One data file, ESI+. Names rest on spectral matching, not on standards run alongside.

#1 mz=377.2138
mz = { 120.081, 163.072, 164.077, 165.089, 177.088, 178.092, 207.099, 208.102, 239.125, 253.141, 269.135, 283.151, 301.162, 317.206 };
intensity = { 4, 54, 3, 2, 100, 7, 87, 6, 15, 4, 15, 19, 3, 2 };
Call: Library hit: COCN(CO)c1nc(N(COC)COC)nc(N(COC)COC)n1; C14H28N6O6; [M+H]+. Observed at 241 s.
Annotated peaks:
301.162: C11H21N6O4+ loss of C3H8O2
283.151: C11H19N6O3+ loss of C3H10O3
207.099: C8H11N6O+ loss of C6H18O5
177.088: C7H9N6+
163.072: C6H7N6+

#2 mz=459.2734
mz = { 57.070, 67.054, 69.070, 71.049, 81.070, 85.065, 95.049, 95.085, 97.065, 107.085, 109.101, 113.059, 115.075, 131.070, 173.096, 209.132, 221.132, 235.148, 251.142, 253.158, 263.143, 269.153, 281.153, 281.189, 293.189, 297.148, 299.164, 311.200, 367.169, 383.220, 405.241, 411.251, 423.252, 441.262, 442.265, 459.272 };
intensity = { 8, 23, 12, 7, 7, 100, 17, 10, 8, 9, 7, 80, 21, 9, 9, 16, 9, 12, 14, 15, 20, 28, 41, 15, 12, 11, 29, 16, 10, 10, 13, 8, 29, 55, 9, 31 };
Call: The ion is C27H39O6+. Confidence 1.00. Observed at 249 s.
Annotated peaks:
459.272: C27H39O6+ (precursor)
441.262: C27H37O5+ loss of H2O
423.252: C27H35O4+ loss of 2 H2O
411.251: C26H35O4+ loss of CH4O2
405.241: C27H33O3+ loss of 3 H2O
383.220: C24H31O4+ loss of C3H8O2
311.200: C21H27O2+ loss of C6H12O4
299.164: C19H23O3+ loss of C8H16O3
297.148: C19H21O3+ loss of C8H18O3
293.189: C21H25O+ loss of C6H14O5
281.189: C20H25O+ loss of C7H14O5
281.153: C19H21O2+ loss of C8H18O4
269.153: C18H21O2+ loss of C9H18O4
253.158: C18H21O+
251.142: C18H19O+
235.148: C18H19+
221.132: C17H17+
209.132: C16H17+
173.096: C12H13O+
131.070: C6H11O3+
115.075: C6H11O2+
113.059: C6H9O2+
109.101: C8H13+
107.085: C8H11+
97.065: C6H9O+
95.085: C7H11+
95.049: C6H7O+
85.065: C5H9O+
81.070: C6H9+
71.049: C4H7O+
69.070: C5H9+
67.054: C5H7+
57.070: C4H9+

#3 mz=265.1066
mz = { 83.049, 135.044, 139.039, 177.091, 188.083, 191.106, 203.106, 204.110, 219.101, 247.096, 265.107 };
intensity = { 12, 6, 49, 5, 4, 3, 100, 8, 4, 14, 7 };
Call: The ion is C14H17O5+. Confidence 1.00. Observed at 256 s.
Annotated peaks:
265.107: C14H17O5+ (precursor)
247.096: C14H15O4+ loss of H2O
219.101: C13H15O3+ loss of CH2O2
203.106: C13H15O2+ loss of CH2O3
177.091: C11H13O2+ loss of C3H4O3
139.039: C7H7O3+ loss of C7H10O2
135.044: C8H7O2+ loss of C6H10O3
83.049: C5H7O+ loss of C9H10O4

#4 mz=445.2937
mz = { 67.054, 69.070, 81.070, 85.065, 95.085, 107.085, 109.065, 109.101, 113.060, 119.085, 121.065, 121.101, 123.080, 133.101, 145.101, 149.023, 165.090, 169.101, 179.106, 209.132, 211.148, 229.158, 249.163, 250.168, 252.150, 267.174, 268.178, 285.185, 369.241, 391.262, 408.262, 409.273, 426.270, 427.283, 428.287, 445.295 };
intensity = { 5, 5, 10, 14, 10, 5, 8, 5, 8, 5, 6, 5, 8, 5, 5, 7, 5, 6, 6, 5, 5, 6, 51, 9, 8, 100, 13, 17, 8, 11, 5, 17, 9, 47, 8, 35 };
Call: The ion is C27H41O5+. Likely class: Steroids and steroid derivatives. Confidence 1.00. Observed at 259 s.
Annotated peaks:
445.295: C27H41O5+ (precursor)
427.283: C27H39O4+ loss of H2O
409.273: C27H37O3+ loss of 2 H2O
391.262: C27H35O2+ loss of 3 H2O
369.241: C24H33O3+ loss of C3H8O2
285.185: C19H25O2+ loss of C8H16O3
267.174: C19H23O+ loss of C8H18O4
229.158: C16H21O+
211.148: C16H19+
209.132: C16H17+
179.106: C11H15O2+
169.101: C13H13+
165.090: C10H13O2+
149.023: C8H5O3+
145.101: C11H13+
133.101: C10H13+
123.080: C8H11O+
121.101: C9H13+
121.065: C8H9O+
119.085: C9H11+
113.060: C6H9O2+
109.101: C8H13+
109.065: C7H9O+
107.085: C8H11+
95.085: C7H11+
85.065: C5H9O+
81.070: C6H9+
69.070: C5H9+
67.054: C5H7+

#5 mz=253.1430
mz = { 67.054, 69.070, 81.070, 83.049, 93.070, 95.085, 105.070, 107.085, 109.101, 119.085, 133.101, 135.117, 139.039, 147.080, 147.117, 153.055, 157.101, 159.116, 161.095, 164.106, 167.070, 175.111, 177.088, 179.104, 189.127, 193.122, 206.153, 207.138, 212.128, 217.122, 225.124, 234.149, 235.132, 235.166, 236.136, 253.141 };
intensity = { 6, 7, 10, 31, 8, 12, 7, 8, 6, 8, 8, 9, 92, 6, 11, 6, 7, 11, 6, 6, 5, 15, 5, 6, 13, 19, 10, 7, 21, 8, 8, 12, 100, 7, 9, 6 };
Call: Likely formula C14H20O4 ([M+H]+, ion C14H21O4+). Confidence 0.95. Observed at 248 s.
Annotated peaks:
253.141: C14H21O4+ (precursor)
235.132: C14H19O3+ loss of H2O
217.122: C14H17O2+ loss of 2 H2O
207.138: C13H19O2+ loss of CH2O2
193.122: C12H17O2+ loss of C2H4O2
189.127: C13H17O+ loss of CH2O2 + H2O
175.111: C12H15O+ loss of C2H6O3
167.070: C9H11O3+ loss of C5H10O
161.095: C11H13O+ loss of C3H8O3
159.116: C12H15+ loss of C2H6O4
157.101: C12H13+ loss of C2H8O4
153.055: C8H9O3+ loss of C6H12O
147.117: C11H15+ loss of C3H6O4
147.080: C10H11O+ loss of C4H10O3
139.039: C7H7O3+ loss of C7H14O
135.117: C10H15+ loss of C4H6O4
133.101: C10H13+ loss of C4H8O4
119.085: C9H11+ loss of C5H10O4
109.101: C8H13+ loss of C6H8O4
107.085: C8H11+ loss of C6H10O4
105.070: C8H9+ loss of C6H12O4
95.085: C7H11+ loss of C7H10O4
93.070: C7H9+ loss of C7H12O4
83.049: C5H7O+ loss of C9H14O3
81.070: C6H9+ loss of C8H12O4
69.070: C5H9+ loss of C9H12O4
67.054: C5H7+ loss of C9H14O4

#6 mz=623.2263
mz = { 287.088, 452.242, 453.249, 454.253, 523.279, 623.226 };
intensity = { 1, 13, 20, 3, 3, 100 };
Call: No annotation. Observed at 256 s.

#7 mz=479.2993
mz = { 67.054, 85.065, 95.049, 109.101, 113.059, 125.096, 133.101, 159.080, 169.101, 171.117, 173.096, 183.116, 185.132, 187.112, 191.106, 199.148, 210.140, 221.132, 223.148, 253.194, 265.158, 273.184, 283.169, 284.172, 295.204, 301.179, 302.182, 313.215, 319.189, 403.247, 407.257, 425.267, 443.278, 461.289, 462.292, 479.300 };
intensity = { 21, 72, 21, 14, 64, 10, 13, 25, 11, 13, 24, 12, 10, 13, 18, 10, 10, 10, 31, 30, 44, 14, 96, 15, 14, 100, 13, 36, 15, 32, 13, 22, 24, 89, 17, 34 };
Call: Likely formula C27H42O7 ([M+H]+, ion C27H43O7+). Likely class: Steroids and steroid derivatives. Confidence 0.95. Observed at 256 s.
Annotated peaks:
479.300: C27H43O7+ (precursor)
461.289: C27H41O6+ loss of H2O
443.278: C27H39O5+ loss of 2 H2O
425.267: C27H37O4+ loss of 3 H2O
407.257: C27H35O3+ loss of H8O4
403.247: C24H35O5+ loss of C3H8O2
319.189: C19H27O4+ loss of C8H16O3
313.215: C21H29O2+ loss of C6H14O5
301.179: C19H25O3+ loss of C8H18O4
273.184: C18H25O2+
253.194: C19H25+
223.148: C17H19+
221.132: C17H17+
210.140: C16H18+•
199.148: C15H19+
191.106: C12H15O2+
187.112: C13H15O+
185.132: C14H17+
183.116: C14H15+
173.096: C12H13O+
171.117: C13H15+
169.101: C13H13+
159.080: C11H11O+
133.101: C10H13+
125.096: C8H13O+
113.059: C6H9O2+
109.101: C8H13+
95.049: C6H7O+
85.065: C5H9O+
67.054: C5H7+

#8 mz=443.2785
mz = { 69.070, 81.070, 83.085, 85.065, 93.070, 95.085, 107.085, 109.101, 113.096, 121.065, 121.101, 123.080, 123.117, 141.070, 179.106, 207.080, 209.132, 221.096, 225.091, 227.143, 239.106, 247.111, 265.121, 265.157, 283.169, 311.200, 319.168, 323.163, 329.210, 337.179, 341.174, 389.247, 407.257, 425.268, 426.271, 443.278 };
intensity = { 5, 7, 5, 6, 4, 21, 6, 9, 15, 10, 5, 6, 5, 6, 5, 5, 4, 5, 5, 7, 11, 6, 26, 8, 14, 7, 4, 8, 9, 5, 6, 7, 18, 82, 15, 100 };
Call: The ion is C27H39O5+. Confidence 0.95. Observed at 248 s.
Annotated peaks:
443.278: C27H39O5+ (precursor)
425.268: C27H37O4+ loss of H2O
407.257: C27H35O3+ loss of 2 H2O
389.247: C27H33O2+ loss of 3 H2O
341.174: C21H25O4+ loss of C6H14O
329.210: C21H29O3+ loss of C6H10O2
311.200: C21H27O2+ loss of C6H12O3
283.169: C19H23O2+ loss of C8H16O3
265.157: C19H21O+ loss of C8H18O4
239.106: C16H15O2+
227.143: C16H19O+
225.091: C15H13O2+
221.096: C16H13O+
209.132: C16H17+
207.080: C15H11O+
179.106: C11H15O2+
141.070: C11H9+
123.117: C9H15+
123.080: C8H11O+
121.101: C9H13+
121.065: C8H9O+
113.096: C7H13O+
109.101: C8H13+
107.085: C8H11+
95.085: C7H11+
93.070: C7H9+
85.065: C5H9O+
83.085: C6H11+
81.070: C6H9+
69.070: C5H9+

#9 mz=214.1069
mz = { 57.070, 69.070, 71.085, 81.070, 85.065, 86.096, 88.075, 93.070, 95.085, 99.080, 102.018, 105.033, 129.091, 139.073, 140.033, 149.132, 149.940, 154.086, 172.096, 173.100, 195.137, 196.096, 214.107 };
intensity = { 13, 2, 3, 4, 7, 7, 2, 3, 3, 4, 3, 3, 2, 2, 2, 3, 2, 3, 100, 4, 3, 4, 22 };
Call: The ion is C10H16NO4+. Confidence 1.00. Observed at 247 s.
Annotated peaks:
214.107: C10H16NO4+ (precursor)
196.096: C10H14NO3+ loss of H2O
172.096: C8H14NO3+ loss of C2H2O
99.080: C6H11O+ loss of C4H5NO3
86.096: C5H12N+ loss of C5H4O4
85.065: C5H9O+ loss of C5H7NO3
57.070: C4H9+ loss of C6H7NO4

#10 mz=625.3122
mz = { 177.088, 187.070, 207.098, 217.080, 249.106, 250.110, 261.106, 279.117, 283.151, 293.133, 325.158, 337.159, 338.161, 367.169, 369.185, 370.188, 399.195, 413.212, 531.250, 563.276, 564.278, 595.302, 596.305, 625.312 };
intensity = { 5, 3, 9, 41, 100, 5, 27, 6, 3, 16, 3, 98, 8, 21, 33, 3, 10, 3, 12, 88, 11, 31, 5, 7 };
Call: No confident match or formula. Observed at 260 s.

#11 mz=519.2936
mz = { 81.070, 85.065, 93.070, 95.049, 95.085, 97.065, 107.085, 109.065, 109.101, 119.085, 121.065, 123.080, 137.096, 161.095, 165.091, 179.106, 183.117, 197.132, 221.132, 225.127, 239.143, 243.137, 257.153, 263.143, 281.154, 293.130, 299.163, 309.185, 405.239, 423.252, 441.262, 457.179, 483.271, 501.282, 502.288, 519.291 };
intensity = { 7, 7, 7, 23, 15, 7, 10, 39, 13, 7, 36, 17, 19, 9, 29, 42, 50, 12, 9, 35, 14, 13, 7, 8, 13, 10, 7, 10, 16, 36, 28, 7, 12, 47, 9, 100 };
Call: Unassigned. Observed at 259 s.

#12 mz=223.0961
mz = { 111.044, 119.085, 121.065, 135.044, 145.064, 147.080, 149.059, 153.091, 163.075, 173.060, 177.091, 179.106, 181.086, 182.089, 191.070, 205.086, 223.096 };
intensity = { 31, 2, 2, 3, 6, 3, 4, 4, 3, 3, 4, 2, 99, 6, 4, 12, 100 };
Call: The ion is C12H15O4+. Confidence 1.00. Observed at 243 s.
Annotated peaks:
223.096: C12H15O4+ (precursor)
205.086: C12H13O3+ loss of H2O
181.086: C10H13O3+ loss of C2H2O
149.059: C9H9O2+ loss of C3H6O2
145.064: C10H9O+ loss of C2H6O3
111.044: C6H7O2+ loss of C6H8O2

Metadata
Organism or sample type: Alternaria
Instrument: Q Exactive
This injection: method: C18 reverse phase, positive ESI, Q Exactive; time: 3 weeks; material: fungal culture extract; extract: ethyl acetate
Title: Chemical and Genetic Fungal Diversity
